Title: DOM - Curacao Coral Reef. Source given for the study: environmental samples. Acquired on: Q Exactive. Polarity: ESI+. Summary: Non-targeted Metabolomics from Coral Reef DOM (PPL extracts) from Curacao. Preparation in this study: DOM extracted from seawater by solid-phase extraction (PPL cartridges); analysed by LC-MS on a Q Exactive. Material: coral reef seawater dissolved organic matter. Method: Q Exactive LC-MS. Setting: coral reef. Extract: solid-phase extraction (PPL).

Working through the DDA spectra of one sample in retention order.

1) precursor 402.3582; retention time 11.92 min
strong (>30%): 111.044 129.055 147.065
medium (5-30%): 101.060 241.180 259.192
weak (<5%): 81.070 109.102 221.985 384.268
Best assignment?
The ion is C23H48NO4+. Class: Fatty Acyls.
Fragment ions: m/z 81.070 C6H9+; m/z 101.060 C5H9O2+; m/z 111.044 C6H7O2+; m/z 129.055 C6H9O3+; m/z 147.065 C6H11O4+

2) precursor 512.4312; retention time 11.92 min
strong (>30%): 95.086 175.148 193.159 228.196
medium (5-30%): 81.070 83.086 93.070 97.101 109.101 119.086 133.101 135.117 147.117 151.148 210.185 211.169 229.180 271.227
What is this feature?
Ion formula probably C30H58NO5+.
Fragment ions: m/z 81.070 C6H9+; m/z 83.086 C6H11+; m/z 93.070 C7H9+; m/z 95.086 C7H11+; m/z 97.101 C7H13+; m/z 109.101 C8H13+; m/z 119.086 C9H11+; m/z 133.101 C10H13+; m/z 135.117 C10H15+; m/z 147.117 C11H15+; m/z 151.148 C11H19+; m/z 175.148 C13H19+; m/z 193.159 C13H21O+; m/z 210.185 C13H24NO+; m/z 211.169 C13H23O2+; m/z 228.196 C13H26NO2+; m/z 229.180 C13H25O3+; m/z 271.227 C16H31O3+

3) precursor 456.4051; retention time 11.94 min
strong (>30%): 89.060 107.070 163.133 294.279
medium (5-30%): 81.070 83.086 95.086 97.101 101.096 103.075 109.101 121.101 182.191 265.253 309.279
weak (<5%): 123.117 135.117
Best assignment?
Ion formula probably C27H54NO4+.
Fragment ions: m/z 81.070 C6H9+; m/z 83.086 C6H11+; m/z 95.086 C7H11+; m/z 97.101 C7H13+; m/z 101.096 C6H13O+; m/z 103.075 C5H11O2+; m/z 107.070 C4H11O3+; m/z 109.101 C8H13+; m/z 121.101 C9H13+; m/z 135.117 C10H15+; m/z 163.133 C8H19O3+; m/z 182.191 C12H24N+; m/z 265.253 C18H33O+; m/z 294.279 C19H36NO+; m/z 309.279 C20H37O2+

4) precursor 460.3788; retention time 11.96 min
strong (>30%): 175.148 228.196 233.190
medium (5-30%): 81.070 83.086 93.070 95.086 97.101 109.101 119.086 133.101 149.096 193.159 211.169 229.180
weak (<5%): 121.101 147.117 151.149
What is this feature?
Ion formula probably C29H50NO3+.
Fragment ions: m/z 81.070 C6H9+; m/z 83.086 C6H11+; m/z 93.070 C7H9+; m/z 95.086 C7H11+; m/z 97.101 C7H13+; m/z 109.101 C8H13+; m/z 119.086 C9H11+; m/z 121.101 C9H13+; m/z 133.101 C10H13+; m/z 147.117 C11H15+; m/z 149.096 C10H13O+; m/z 151.149 C11H19+; m/z 175.148 C13H19+; m/z 193.159 C13H21O+; m/z 211.169 C13H23O2+; m/z 228.196 C13H26NO2+; m/z 229.180 C13H25O3+; m/z 233.190 C16H25O+

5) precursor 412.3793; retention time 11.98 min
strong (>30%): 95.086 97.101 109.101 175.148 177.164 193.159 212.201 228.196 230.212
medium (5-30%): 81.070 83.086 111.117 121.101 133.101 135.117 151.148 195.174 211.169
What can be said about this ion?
Ion formula probably C25H50NO3+. Another ion of the same compound would help confirm this.
Fragment ions: m/z 81.070 C6H9+; m/z 83.086 C6H11+; m/z 95.086 C7H11+; m/z 97.101 C7H13+; m/z 109.101 C8H13+; m/z 111.117 C8H15+; m/z 121.101 C9H13+; m/z 133.101 C10H13+; m/z 135.117 C10H15+; m/z 151.148 C11H19+; m/z 175.148 C13H19+; m/z 177.164 C13H21+; m/z 193.159 C13H21O+; m/z 195.174 C13H23O+; m/z 211.169 C13H23O2+; m/z 212.201 C13H26NO+; m/z 228.196 C13H26NO2+; m/z 230.212 C13H28NO2+

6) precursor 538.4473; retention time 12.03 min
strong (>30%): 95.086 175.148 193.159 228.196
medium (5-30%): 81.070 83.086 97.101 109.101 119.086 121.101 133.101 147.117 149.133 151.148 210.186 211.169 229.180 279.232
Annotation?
The ion is C32H60NO5+.
Fragment ions: m/z 81.070 C6H9+; m/z 83.086 C6H11+; m/z 95.086 C7H11+; m/z 97.101 C7H13+; m/z 109.101 C8H13+; m/z 119.086 C9H11+; m/z 121.101 C9H13+; m/z 133.101 C10H13+; m/z 147.117 C11H15+; m/z 149.133 C11H17+; m/z 151.148 C11H19+; m/z 175.148 C13H19+; m/z 193.159 C13H21O+; m/z 210.186 C13H24NO+; m/z 211.169 C13H23O2+; m/z 228.196 C13H26NO2+; m/z 229.180 C13H25O3+; m/z 279.232 C18H31O2+

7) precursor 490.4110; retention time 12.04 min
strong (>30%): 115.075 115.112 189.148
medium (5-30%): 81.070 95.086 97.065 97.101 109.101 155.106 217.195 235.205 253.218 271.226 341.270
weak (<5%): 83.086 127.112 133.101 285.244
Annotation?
Ion C27H56NO6+, likely [M+NH4]+ of C27H52O6; structure open.
Fragment ions: m/z 81.070 C6H9+; m/z 83.086 C6H11+; m/z 95.086 C7H11+; m/z 97.065 C6H9O+; m/z 97.101 C7H13+; m/z 109.101 C8H13+; m/z 115.075 C6H11O2+; m/z 115.112 C7H15O+; m/z 127.112 C8H15O+; m/z 133.101 C10H13+; m/z 155.106 C9H15O2+; m/z 189.148 C10H21O3+; m/z 217.195 C16H25+; m/z 235.205 C16H27O+; m/z 271.226 C16H31O3+

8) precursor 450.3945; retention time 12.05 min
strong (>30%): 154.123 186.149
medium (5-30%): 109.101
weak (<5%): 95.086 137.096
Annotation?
The ion is C28H52NO3+. Class: Fatty Acyls.
Fragment ions: m/z 109.101 C8H13+; m/z 137.096 C9H13O+; m/z 154.123 C9H16NO+; m/z 186.149 C10H20NO2+

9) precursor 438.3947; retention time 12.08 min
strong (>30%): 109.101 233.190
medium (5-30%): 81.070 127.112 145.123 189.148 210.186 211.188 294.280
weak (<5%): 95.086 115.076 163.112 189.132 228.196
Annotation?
The ion is C27H52NO3+. Class: Steroids and steroid derivatives.
Fragment ions: m/z 81.070 C6H9+; m/z 95.086 C7H11+; m/z 109.101 C8H13+; m/z 115.076 C6H11O2+; m/z 127.112 C8H15O+; m/z 145.123 C8H17O2+; m/z 189.148 C10H21O3+; m/z 210.186 C13H24NO+; m/z 233.190 C16H25O+; m/z 294.280 C19H36NO+
Ranked candidates for C27H48O3 [M+NH4]+: Cholestane-3,5,6-triol, CC(C)CCCC(C)C1CCC2C3CC(O)C4(O)CC(O)CCC4(C)C3CCC12C: 30%; something else: 70%

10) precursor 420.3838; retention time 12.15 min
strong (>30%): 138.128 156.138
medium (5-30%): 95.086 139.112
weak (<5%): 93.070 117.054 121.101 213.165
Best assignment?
The ion is C27H50NO2+.
Fragment ions: m/z 95.086 C7H11+; m/z 138.128 C9H16N+; m/z 139.112 C9H15O+; m/z 156.138 C9H18NO+; m/z 213.165 C16H21+

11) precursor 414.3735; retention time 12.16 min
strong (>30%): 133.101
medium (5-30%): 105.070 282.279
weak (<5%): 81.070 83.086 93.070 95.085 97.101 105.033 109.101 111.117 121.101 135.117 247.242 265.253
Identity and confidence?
Ion C28H48NO+, likely [M+H]+ of C28H47NO; structure open.
Fragment ions: m/z 97.101 C7H13+; m/z 105.033 C7H5O+; m/z 105.070 C8H9+; m/z 133.101 C10H13+; m/z 247.242 C18H31+; m/z 282.279 C18H36NO+

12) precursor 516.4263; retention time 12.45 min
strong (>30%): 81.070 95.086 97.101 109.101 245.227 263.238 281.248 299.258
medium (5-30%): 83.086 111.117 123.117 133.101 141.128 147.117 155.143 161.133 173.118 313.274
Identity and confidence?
Ion C29H58NO6+, likely [M+NH4]+ of C29H54O6; structure open.
Fragment ions: m/z 81.070 C6H9+; m/z 83.086 C6H11+; m/z 95.086 C7H11+; m/z 97.101 C7H13+; m/z 109.101 C8H13+; m/z 111.117 C8H15+; m/z 123.117 C9H15+; m/z 133.101 C10H13+; m/z 141.128 C9H17O+; m/z 147.117 C11H15+; m/z 155.143 C10H19O+; m/z 161.133 C12H17+; m/z 173.118 C9H17O3+; m/z 245.227 C18H29+; m/z 263.238 C18H31O+; m/z 281.248 C18H33O2+; m/z 299.258 C18H35O3+; m/z 313.274 C19H37O3+

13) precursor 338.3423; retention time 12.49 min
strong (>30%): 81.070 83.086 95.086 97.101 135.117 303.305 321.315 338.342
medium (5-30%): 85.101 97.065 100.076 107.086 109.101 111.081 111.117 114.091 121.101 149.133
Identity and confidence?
The ion is C22H44NO+. Class: Fatty Acyls. May be an in-source fragment.
Fragment ions: m/z 81.070 C6H9+; m/z 83.086 C6H11+; m/z 85.101 C6H13+; m/z 95.086 C7H11+; m/z 97.065 C6H9O+; m/z 97.101 C7H13+; m/z 100.076 C5H10NO+; m/z 107.086 C8H11+; m/z 109.101 C8H13+; m/z 111.081 C7H11O+; m/z 111.117 C8H15+; m/z 114.091 C6H12NO+; m/z 121.101 C9H13+; m/z 135.117 C10H15+; m/z 149.133 C11H17+; m/z 303.305 C22H39+; m/z 321.315 C22H41O+; m/z 338.342 C22H44NO+ (precursor)

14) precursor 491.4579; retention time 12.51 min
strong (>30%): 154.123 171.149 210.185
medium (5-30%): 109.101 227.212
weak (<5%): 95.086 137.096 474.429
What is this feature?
The ion is C31H59N2O2+.
Fragment ions: m/z 95.086 C7H11+; m/z 109.101 C8H13+; m/z 154.123 C9H16NO+; m/z 171.149 C9H19N2O+; m/z 210.185 C13H24NO+; m/z 227.212 C13H27N2O+

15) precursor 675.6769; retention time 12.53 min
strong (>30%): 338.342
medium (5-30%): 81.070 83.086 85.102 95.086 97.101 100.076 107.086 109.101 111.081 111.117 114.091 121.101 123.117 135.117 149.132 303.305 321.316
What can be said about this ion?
The ion is C44H87N2O2+. Class: Fatty Acyls.
Fragment ions: m/z 81.070 C6H9+; m/z 83.086 C6H11+; m/z 85.102 C6H13+; m/z 95.086 C7H11+; m/z 97.101 C7H13+; m/z 100.076 C5H10NO+; m/z 107.086 C8H11+; m/z 109.101 C8H13+; m/z 111.081 C7H11O+; m/z 111.117 C8H15+; m/z 114.091 C6H12NO+; m/z 121.101 C9H13+; m/z 123.117 C9H15+; m/z 135.117 C10H15+; m/z 149.132 C11H17+; m/z 303.305 C22H39+; m/z 321.316 C22H41O+; m/z 338.342 C22H44NO+

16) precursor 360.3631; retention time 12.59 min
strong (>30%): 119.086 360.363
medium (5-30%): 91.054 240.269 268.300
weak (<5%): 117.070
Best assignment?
The ion is C25H46N+. Class: Benzene and substituted derivatives.
Fragment ions: m/z 91.054 C7H7+; m/z 119.086 C9H11+; m/z 240.269 C16H34N+; m/z 268.300 C18H38N+; m/z 360.363 C25H46N+ (precursor)

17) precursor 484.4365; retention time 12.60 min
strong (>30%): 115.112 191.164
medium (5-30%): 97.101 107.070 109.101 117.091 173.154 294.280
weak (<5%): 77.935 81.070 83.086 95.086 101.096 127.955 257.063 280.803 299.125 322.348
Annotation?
Ion formula probably C29H58NO4+.
Fragment ions: m/z 95.086 C7H11+; m/z 97.101 C7H13+; m/z 101.096 C6H13O+; m/z 107.070 C4H11O3+; m/z 109.101 C8H13+; m/z 115.112 C7H15O+; m/z 117.091 C6H13O2+; m/z 173.154 C10H21O2+; m/z 191.164 C10H23O3+; m/z 294.280 C19H36NO+; m/z 322.348 C22H44N+

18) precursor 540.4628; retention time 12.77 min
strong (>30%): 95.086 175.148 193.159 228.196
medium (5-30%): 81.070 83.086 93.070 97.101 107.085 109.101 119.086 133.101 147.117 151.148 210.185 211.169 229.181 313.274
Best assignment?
Ion formula probably C32H62NO5+.
Fragment ions: m/z 81.070 C6H9+; m/z 83.086 C6H11+; m/z 93.070 C7H9+; m/z 95.086 C7H11+; m/z 97.101 C7H13+; m/z 107.085 C8H11+; m/z 109.101 C8H13+; m/z 119.086 C9H11+; m/z 133.101 C10H13+; m/z 147.117 C11H15+; m/z 151.148 C11H19+; m/z 175.148 C13H19+; m/z 193.159 C13H21O+; m/z 210.185 C13H24NO+; m/z 211.169 C13H23O2+; m/z 228.196 C13H26NO2+; m/z 229.181 C13H25O3+; m/z 313.274 C19H37O3+

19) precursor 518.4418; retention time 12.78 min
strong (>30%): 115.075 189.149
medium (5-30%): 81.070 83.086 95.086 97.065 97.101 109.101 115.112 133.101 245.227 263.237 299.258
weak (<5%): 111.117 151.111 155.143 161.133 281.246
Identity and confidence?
Ion C29H60NO6+, likely [M+NH4]+ of C29H56O6; structure open. Class: Fatty Acyls.
Fragment ions: m/z 81.070 C6H9+; m/z 83.086 C6H11+; m/z 95.086 C7H11+; m/z 97.065 C6H9O+; m/z 97.101 C7H13+; m/z 109.101 C8H13+; m/z 115.075 C6H11O2+; m/z 115.112 C7H15O+; m/z 133.101 C10H13+; m/z 151.111 C10H15O+; m/z 161.133 C12H17+; m/z 189.149 C10H21O3+; m/z 245.227 C18H29+; m/z 263.237 C18H31O+; m/z 299.258 C18H35O3+

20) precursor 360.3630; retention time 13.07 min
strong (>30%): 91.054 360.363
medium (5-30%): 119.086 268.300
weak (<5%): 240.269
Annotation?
Cetalkonium, CCCCCCCCCCCCCCCC[N+](C)(C)Cc1ccccc1 or a close isomer (C25H46N, [M]+). Class: Benzene and substituted derivatives.
Fragment ions: m/z 91.054 C7H7+; m/z 119.086 C9H11+; m/z 240.269 C16H34N+; m/z 268.300 C18H38N+; m/z 360.363 C25H46N+ (precursor)
Ranked candidates for C25H46N [M]+: Cetalkonium, CCCCCCCCCCCCCCCC[N+](C)(C)Cc1ccccc1: 97%; something else: 3%

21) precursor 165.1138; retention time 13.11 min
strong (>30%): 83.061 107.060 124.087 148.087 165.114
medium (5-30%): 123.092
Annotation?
The ion is C8H13N4+.
Fragment ions: m/z 83.061 C4H7N2+; m/z 107.060 C6H7N2+; m/z 123.092 C7H11N2+; m/z 124.087 C6H10N3+; m/z 148.087 C8H10N3+; m/z 165.114 C8H13N4+ (precursor)
